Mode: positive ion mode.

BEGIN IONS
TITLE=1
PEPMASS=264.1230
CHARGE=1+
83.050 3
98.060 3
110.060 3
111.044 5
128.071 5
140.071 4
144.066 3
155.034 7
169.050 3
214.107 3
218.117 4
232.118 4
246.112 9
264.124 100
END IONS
The ion is C14H18NO4+. Elutes at 1.2 min.
Peak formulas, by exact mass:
  83.050 C5H7O+
  98.060 C5H8NO+
  110.060 C6H8NO+
  111.044 C6H7O2+
  128.071 C6H10NO2+
  140.071 C7H10NO2+
  144.066 C6H10NO3+
  155.034 C7H7O4+
  169.050 C8H9O4+ (C6H9N lost)
  214.107 C10H16NO4+ (C4H2 lost)
  218.117 C13H16NO2+ (CH2O2 lost)
  246.112 C14H16NO3+ (H2O lost)
  264.124 C14H18NO4+ (precursor)

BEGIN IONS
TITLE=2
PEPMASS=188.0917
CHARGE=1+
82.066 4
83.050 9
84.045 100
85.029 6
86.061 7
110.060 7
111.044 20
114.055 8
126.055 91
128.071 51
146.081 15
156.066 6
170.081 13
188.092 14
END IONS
The ion is C8H14NO4+. Possibly formed in the source. Elutes at 1.2 min.
Peak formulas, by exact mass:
  82.066 C5H8N+
  83.050 C5H7O+
  84.045 C4H6NO+
  85.029 C4H5O2+
  86.061 C4H8NO+
  110.060 C6H8NO+ (C2H6O3 lost)
  111.044 C6H7O2+ (C2H7NO2 lost)
  114.055 C5H8NO2+ (C3H6O2 lost)
  126.055 C6H8NO2+ (C2H6O2 lost)
  128.071 C6H10NO2+ (C2H4O2 lost)
  146.081 C6H12NO3+ (C2H2O lost)
  156.066 C7H10NO3+ (CH4O lost)
  170.081 C8H12NO3+ (H2O lost)
  188.092 C8H14NO4+ (precursor)

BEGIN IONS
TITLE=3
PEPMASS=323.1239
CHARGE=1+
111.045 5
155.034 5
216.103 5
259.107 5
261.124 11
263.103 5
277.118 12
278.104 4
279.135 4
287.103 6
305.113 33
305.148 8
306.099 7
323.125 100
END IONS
The ion is C15H19N2O6+. Elutes at 1.2 min.
Peak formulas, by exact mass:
  111.045 C6H7O2+
  155.034 C7H7O4+
  216.103 C13H14NO2+
  261.124 C14H17N2O3+ (CH2O3 lost)
  263.103 C13H15N2O4+ (C2H4O2 lost)
  279.135 C14H19N2O4+ (CO2 lost)
  287.103 C15H15N2O4+ (2 H2O lost)
  305.113 C15H17N2O5+ (H2O lost)
  323.125 C15H19N2O6+ (precursor)

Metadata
Source given for the study: environmental samples
Acquired on: Q Exactive
Preparation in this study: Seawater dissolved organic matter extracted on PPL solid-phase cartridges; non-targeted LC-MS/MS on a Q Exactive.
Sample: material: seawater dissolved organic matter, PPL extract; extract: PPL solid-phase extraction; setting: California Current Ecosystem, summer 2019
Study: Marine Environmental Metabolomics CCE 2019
